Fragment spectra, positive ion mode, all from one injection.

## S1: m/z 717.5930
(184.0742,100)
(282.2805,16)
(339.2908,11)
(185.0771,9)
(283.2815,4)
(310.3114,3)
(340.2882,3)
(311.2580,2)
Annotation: [M+H]+ of SM 35:1;O2, C40H81N2O6P (rule-based lipid annotation). tR 496 s.

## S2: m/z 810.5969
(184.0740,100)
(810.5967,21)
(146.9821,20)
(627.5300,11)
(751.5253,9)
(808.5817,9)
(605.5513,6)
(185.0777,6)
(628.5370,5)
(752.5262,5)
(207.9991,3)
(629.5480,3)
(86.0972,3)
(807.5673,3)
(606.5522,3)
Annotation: Fragment formulas: 752.5262 C40H76NNaO8P+, 751.5253 C41H77NaO8P+, 146.9821 C2H5NaO4P+. Composition C44H86NNaO8P+; not identified further. Class: Glycerophospholipids. Estimated probability 0.95. tR 547 s.

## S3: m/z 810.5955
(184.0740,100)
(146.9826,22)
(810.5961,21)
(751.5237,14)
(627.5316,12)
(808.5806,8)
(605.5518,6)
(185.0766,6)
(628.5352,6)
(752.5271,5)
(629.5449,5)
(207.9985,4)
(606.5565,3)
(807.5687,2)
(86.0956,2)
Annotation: Assigned ions: 751.5237 C41H77NaO8P+, 207.9985 C3H8NNaO6P+, 146.9826 C2H5NaO4P+. Composition C44H86NNaO8P+; not identified further. Class: Glycerophospholipids. Estimated probability 0.95. tR 546 s.

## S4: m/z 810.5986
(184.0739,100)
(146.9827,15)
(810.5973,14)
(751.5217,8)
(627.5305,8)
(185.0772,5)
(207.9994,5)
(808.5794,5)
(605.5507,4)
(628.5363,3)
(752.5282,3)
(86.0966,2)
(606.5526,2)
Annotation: Fragments: 751.5217 C41H77NaO8P+, 146.9827 C2H5NaO4P+. Composition C44H86NNaO8P+; not identified further. Class: Glycerophospholipids. Estimated probability 0.95. tR 466 s.

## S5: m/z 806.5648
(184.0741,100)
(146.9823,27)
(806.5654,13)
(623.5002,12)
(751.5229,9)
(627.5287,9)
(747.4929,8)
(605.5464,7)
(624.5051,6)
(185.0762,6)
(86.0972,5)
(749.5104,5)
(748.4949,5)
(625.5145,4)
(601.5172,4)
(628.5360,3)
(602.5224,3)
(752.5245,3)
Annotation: Main product ions: 751.5229 C43H76O8P+, 749.5104 C43H74O8P+, 748.4949 C42H71NO8P+, 747.4929 C43H72O8P+, 184.0741 C5H15NO4P+, 86.0972 C5H12N+. Ion C46H81NO8P+, likely [M+H]+ of C46H80NO8P; structure open. Class: Glycerophospholipids. Estimated probability 0.94. tR 559 s.

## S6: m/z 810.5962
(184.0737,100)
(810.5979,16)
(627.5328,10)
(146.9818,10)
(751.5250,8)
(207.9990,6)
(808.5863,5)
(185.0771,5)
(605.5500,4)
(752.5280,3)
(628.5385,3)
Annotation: Fragment formulas: 751.5250 C41H77NaO8P+, 146.9818 C2H5NaO4P+. Composition C44H86NNaO8P+; not identified further. Estimated probability 0.95. tR 465 s.

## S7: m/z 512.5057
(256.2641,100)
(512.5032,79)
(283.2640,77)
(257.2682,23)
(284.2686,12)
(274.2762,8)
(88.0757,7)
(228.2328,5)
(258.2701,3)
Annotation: Assigned ions: 283.2640 C18H35O2+, 274.2762 C16H36NO2+, 256.2641 C16H34NO+, 88.0757 C4H10NO+. Composition C32H66NO3+; not identified further. Estimated probability 0.99. tR 531 s.

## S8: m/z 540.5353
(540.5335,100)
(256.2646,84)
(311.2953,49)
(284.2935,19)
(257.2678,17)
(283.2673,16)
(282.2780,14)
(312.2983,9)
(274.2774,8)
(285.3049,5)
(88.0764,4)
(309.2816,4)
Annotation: Main product ions: 311.2953 C20H39O2+, 256.2646 C16H34NO+. Composition C34H70NO3+; not identified further. Estimated probability 0.99. tR 562 s.

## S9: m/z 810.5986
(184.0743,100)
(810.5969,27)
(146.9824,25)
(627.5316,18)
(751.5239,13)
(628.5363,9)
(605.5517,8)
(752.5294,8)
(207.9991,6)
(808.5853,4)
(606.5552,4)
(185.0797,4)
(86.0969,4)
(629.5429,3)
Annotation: Peaks explained: 751.5239 C41H77NaO8P+, 146.9824 C2H5NaO4P+. Composition C44H86NNaO8P+; not identified further. Class: Glycerophospholipids. Estimated probability 0.95. tR 484 s.

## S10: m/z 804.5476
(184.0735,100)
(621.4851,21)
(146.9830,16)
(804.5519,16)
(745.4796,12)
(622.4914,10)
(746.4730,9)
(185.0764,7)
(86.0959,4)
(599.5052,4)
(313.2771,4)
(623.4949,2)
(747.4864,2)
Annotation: Composition C44H80NNaO8P+; not identified further. Class: Glycerophospholipids. Estimated probability 0.98. tR 451 s.

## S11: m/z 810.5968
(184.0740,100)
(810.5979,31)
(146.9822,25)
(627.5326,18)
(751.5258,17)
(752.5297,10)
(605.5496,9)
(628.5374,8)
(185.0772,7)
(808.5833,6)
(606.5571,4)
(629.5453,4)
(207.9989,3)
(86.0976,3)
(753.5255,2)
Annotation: Peaks explained: 751.5258 C41H77NaO8P+, 146.9822 C2H5NaO4P+. Composition C44H86NNaO8P+; not identified further. Class: Glycerophospholipids. Estimated probability 0.95. tR 516 s.

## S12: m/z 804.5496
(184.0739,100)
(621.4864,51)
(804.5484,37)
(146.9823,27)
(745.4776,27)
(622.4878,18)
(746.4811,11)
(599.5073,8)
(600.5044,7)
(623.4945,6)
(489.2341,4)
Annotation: Assigned ions: 745.4776 C41H71NaO8P+, 146.9823 C2H5NaO4P+. Composition C44H80NNaO8P+; not identified further. Estimated probability 0.98. tR 419 s.

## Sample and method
Instrument: maXis
Method: Vials
Run type: blank
Dataset: SEED - Saliva Metabolomics
Repository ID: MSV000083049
